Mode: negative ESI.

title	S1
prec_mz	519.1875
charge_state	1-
  297.113(1000) [C18H17O4-]
  519.187(442) [precursor]
  59.014(218) [C2H3O2-]
  73.029(202) [C3H5O2-]
  101.024(119) [C4H5O3-]
  173.061(85) [C11H9O2-]
  147.082(82) [C10H11O-]
  279.103(78) [C18H15O3-]
  71.014(71) [C3H3O2-]
  345.156(60) [C16H25O8-]
  85.029(53) [C4H5O2-]
  89.024(41) [C3H5O3-]
  106.042(41)
  107.050(39)
Interpretation: C26H31O11-; most likely C26H32O11 as [M-H]-. No structure assigned. Collision energy 27.5.

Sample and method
Study organism: Selaginella moellendorffii
Mass spectrometer: Q Exactive
Data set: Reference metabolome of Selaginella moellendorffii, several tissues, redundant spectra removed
